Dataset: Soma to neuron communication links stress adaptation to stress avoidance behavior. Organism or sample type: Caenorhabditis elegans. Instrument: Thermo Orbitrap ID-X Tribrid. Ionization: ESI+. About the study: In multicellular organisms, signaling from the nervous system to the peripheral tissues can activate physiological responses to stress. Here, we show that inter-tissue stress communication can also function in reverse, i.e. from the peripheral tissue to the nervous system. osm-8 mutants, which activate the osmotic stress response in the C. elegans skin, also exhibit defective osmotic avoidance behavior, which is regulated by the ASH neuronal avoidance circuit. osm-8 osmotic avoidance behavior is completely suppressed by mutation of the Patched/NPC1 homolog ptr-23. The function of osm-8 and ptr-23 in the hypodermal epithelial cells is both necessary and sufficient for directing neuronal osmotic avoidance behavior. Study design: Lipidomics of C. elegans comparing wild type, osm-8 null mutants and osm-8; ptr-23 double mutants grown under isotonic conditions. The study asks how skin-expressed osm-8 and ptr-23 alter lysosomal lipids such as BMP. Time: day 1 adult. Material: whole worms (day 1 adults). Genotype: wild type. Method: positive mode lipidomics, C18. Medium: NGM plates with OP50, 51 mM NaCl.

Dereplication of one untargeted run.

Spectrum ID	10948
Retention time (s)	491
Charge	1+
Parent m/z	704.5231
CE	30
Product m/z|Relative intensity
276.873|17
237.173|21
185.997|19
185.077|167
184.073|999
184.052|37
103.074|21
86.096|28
Lipid: PC 30:1 (C38H74NO8P, [M+H]+).
Peak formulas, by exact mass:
- m/z 184.073 C5H15NO4P+

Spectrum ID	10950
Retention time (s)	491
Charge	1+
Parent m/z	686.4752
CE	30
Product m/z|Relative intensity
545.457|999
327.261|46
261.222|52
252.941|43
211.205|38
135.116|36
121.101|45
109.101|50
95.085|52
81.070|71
Fragments are those of a phosphatidylethanolamine. Mass fits PE 32:3, C37H68NO8P, as [M+H]+.
Peak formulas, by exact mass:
- m/z 545.457 C35H61O4+
- m/z 261.222 C18H29O+
- m/z 121.101 C9H13+
- m/z 109.101 C8H13+
- m/z 95.085 C7H11+
- m/z 81.070 C6H9+

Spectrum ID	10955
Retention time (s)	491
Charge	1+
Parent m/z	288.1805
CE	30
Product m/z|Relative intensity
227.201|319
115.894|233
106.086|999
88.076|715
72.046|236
The ion is C14H26NO5+.
Peak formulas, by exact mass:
- m/z 106.086 C4H12NO2+
- m/z 88.076 C4H10NO+

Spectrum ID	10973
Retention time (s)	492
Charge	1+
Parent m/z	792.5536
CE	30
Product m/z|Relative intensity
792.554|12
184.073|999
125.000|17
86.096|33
Tentative composition C45H79NO8P+.
Peak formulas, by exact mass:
- m/z 792.554 C45H79NO8P+ precursor
- m/z 184.073 C5H15NO4P+

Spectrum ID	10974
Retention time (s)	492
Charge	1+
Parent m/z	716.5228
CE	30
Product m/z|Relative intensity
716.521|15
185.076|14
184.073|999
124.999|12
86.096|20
Likely formula C39H74NO8P ([M+H]+, ion C39H75NO8P+).
Peak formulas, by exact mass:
- m/z 716.521 C39H75NO8P+ precursor
- m/z 184.073 C5H15NO4P+

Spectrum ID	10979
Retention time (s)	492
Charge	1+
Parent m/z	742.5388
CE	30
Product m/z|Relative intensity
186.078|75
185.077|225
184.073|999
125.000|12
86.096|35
The ion is C41H77NO8P+.
Peak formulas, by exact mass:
- m/z 184.073 C5H15NO4P+

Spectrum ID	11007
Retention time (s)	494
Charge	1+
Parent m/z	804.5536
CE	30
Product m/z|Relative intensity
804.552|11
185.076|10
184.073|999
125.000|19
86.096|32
Lipid PC 38:7 (C46H78NO8P, [M+H]+); chains and positions are not fixed.
Peak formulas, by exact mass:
- m/z 804.552 C46H79NO8P+ precursor
- m/z 184.073 C5H15NO4P+

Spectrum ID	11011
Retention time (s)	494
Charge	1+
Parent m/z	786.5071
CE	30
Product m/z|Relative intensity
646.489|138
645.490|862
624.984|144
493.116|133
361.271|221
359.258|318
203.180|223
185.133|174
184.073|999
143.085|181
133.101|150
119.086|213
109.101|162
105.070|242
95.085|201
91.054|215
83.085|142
The ion is C45H73NO8P+.
Peak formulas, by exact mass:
- m/z 359.258 C23H35O3+
- m/z 203.180 C15H23+
- m/z 185.133 C14H17+
- m/z 184.073 C5H15NO4P+
- m/z 143.085 C11H11+
- m/z 133.101 C10H13+
- m/z 119.086 C9H11+
- m/z 109.101 C8H13+
- m/z 105.070 C8H9+
- m/z 95.085 C7H11+
- m/z 91.054 C7H7+
- m/z 83.085 C6H11+

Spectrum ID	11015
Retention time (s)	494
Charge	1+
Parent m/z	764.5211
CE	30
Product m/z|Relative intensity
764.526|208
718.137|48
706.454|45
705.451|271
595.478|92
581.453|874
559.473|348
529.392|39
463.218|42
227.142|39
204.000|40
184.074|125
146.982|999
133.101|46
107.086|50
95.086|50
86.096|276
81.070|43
Likely formula C41H76NO8P ([M+Na]+, ion C41H76NNaO8P+).
Peak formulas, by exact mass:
- m/z 764.526 C41H76NNaO8P+ precursor
- m/z 146.982 C2H5NaO4P+
- m/z 133.101 C10H13+
- m/z 107.086 C8H11+
- m/z 95.086 C7H11+
- m/z 86.096 C5H12N+
- m/z 81.070 C6H9+

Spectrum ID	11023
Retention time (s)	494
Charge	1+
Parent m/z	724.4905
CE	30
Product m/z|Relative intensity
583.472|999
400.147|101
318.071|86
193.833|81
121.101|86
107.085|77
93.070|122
Fragments are those of a phosphatidylethanolamine. Mass fits PE 35:5, C40H70NO8P, as [M+H]+. Sum composition; the individual chains are not resolved.
Peak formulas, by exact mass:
- m/z 583.472 C38H63O4+
- m/z 121.101 C9H13+
- m/z 107.085 C8H11+
- m/z 93.070 C7H9+

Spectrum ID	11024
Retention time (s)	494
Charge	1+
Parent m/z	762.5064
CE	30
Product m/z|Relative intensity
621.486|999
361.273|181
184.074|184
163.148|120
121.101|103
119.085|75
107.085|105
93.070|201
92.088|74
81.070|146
The ion is C43H73NO8P+.
Peak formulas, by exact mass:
- m/z 621.486 C41H65O4+
- m/z 361.273 C23H37O3+
- m/z 184.074 C5H15NO4P+
- m/z 163.148 C12H19+
- m/z 121.101 C9H13+
- m/z 119.085 C9H11+
- m/z 107.085 C8H11+
- m/z 93.070 C7H9+
- m/z 81.070 C6H9+

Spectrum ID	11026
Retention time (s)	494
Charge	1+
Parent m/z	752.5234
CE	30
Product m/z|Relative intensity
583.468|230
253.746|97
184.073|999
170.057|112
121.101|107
Level 3: PC 34:5 | C42H74NO8P | [M+H]+. Only the total of carbons and double bonds is known.
Peak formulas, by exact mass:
- m/z 583.468 C31H68O7P+
- m/z 184.073 C5H15NO4P+
- m/z 170.057 C4H13NO4P+
- m/z 121.101 C9H13+

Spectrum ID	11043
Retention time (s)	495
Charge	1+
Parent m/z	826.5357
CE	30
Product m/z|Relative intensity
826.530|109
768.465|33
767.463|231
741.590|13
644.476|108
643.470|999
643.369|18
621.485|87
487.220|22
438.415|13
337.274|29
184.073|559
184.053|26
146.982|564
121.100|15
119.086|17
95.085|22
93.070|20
Likely formula C46H78NO8P ([M+Na]+, ion C46H78NNaO8P+). Class: Glycerophospholipids.
Peak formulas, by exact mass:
- m/z 826.530 C46H78NNaO8P+ precursor
- m/z 644.476 C37H68NNaO4P+
- m/z 146.982 C2H5NaO4P+

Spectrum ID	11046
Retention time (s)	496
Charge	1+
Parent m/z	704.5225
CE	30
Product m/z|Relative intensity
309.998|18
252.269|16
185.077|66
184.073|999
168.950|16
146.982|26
Lipid PC 30:1 (C38H74NO8P, [M+H]+); chains and positions are not fixed.
Peak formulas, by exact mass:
- m/z 184.073 C5H15NO4P+

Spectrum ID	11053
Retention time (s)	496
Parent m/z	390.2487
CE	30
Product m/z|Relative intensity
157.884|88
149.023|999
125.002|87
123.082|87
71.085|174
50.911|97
No confident match or formula.

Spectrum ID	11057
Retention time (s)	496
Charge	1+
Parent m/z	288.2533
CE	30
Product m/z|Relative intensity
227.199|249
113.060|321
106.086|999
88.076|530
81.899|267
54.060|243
[M+H]+ of C16H33NO3: Lauryl diethanolamide, CCCCCCCCCCCC(=O)N(CCO)CCO, or an isomer much like it. Class: Fatty Acyls.
Structure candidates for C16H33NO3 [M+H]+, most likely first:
- Lauryl diethanolamide, CCCCCCCCCCCC(=O)N(CCO)CCO: 0.15
- something else: 0.85
Peak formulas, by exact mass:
- m/z 113.060 C6H9O2+
- m/z 106.086 C4H12NO2+
- m/z 88.076 C4H10NO+

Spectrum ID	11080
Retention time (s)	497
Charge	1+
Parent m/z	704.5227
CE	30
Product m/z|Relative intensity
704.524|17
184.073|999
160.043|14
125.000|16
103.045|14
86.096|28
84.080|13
Lipid: PC 30:1 (C38H74NO8P, [M+H]+). Only the total of carbons and double bonds is known.
Peak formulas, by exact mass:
- m/z 704.524 C38H75NO8P+ precursor
- m/z 184.073 C5H15NO4P+

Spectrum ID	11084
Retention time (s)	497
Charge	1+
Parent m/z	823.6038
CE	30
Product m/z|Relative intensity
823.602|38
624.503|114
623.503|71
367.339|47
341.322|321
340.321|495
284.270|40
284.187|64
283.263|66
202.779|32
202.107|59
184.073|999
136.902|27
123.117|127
Not annotated.

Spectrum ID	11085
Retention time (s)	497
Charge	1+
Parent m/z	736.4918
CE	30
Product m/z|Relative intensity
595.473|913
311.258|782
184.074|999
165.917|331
The ion is C41H71NO8P+.
Peak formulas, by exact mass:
- m/z 311.258 C19H35O3+
- m/z 184.074 C5H15NO4P+

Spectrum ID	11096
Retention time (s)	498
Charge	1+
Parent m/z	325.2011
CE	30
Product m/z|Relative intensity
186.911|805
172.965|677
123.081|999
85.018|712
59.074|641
No annotation.

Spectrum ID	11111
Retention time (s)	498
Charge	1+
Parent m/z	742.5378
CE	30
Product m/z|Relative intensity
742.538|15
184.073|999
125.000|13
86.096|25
Likely formula C41H76NO8P ([M+H]+, ion C41H77NO8P+).
Peak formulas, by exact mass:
- m/z 742.538 C41H77NO8P+ precursor
- m/z 184.073 C5H15NO4P+

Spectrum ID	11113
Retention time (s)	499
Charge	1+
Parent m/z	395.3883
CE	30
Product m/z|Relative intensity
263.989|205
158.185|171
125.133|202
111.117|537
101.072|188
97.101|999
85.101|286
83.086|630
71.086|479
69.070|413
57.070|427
The ion is C26H51O2+.
Peak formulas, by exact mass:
- m/z 125.133 C9H17+
- m/z 111.117 C8H15+
- m/z 97.101 C7H13+
- m/z 85.101 C6H13+
- m/z 83.086 C6H11+
- m/z 71.086 C5H11+
- m/z 69.070 C5H9+
- m/z 57.070 C4H9+

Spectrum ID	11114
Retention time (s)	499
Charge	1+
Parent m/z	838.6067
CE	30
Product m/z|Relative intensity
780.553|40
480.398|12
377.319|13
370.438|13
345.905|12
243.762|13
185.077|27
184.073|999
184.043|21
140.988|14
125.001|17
Unknown.

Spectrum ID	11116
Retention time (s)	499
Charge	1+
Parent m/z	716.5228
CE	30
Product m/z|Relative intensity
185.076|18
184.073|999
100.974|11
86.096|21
Likely formula C39H74NO8P ([M+H]+, ion C39H75NO8P+).
Peak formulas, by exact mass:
- m/z 184.073 C5H15NO4P+

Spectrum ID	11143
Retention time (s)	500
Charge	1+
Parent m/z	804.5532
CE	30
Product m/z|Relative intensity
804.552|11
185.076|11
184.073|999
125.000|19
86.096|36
Lipid PC 38:7 (C46H78NO8P, [M+H]+); chains and positions are not fixed.
Peak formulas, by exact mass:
- m/z 804.552 C46H79NO8P+ precursor
- m/z 184.073 C5H15NO4P+

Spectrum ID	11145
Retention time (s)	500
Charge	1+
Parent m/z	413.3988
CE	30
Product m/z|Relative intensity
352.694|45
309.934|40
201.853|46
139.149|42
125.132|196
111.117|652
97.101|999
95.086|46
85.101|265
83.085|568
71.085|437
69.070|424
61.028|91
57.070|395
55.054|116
Likely formula C26H52O3 ([M+H]+, ion C26H53O3+).
Peak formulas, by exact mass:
- m/z 139.149 C10H19+
- m/z 125.132 C9H17+
- m/z 111.117 C8H15+
- m/z 97.101 C7H13+
- m/z 95.086 C7H11+
- m/z 85.101 C6H13+
- m/z 83.085 C6H11+
- m/z 71.085 C5H11+
- m/z 69.070 C5H9+
- m/z 61.028 C2H5O2+
- m/z 57.070 C4H9+
- m/z 55.054 C4H7+

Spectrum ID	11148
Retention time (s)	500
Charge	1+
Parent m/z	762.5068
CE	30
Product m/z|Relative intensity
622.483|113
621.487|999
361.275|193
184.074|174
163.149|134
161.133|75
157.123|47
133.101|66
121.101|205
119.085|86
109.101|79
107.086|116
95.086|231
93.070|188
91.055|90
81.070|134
The ion is C43H73NO8P+.
Peak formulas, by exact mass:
- m/z 622.483 C40H64NO4+
- m/z 621.487 C41H65O4+
- m/z 361.275 C26H35N+•
- m/z 184.074 C5H15NO4P+
- m/z 163.149 C12H19+
- m/z 161.133 C12H17+
- m/z 157.123 C9H17O2+
- m/z 133.101 C10H13+
- m/z 121.101 C9H13+
- m/z 119.085 C9H11+
- m/z 109.101 C8H13+
- m/z 107.086 C8H11+
- m/z 95.086 C7H11+
- m/z 93.070 C7H9+
- m/z 91.055 C7H7+
- m/z 81.070 C6H9+

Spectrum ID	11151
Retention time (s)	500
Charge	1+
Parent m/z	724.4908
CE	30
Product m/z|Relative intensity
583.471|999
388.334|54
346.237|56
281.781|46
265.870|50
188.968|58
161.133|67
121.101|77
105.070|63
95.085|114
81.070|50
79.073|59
Level 3: PE 35:5 | C40H70NO8P | [M+H]+.
Peak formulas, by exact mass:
- m/z 583.471 C38H63O4+
- m/z 346.237 C21H32NO3+
- m/z 161.133 C12H17+
- m/z 121.101 C9H13+
- m/z 105.070 C8H9+
- m/z 95.085 C7H11+
- m/z 81.070 C6H9+

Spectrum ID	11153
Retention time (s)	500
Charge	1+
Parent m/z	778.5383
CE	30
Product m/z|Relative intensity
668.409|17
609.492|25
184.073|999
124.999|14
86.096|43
Lipid: PC 36:6 (C44H76NO8P, [M+H]+).
Peak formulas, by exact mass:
- m/z 184.073 C5H15NO4P+
- m/z 86.096 C5H12N+
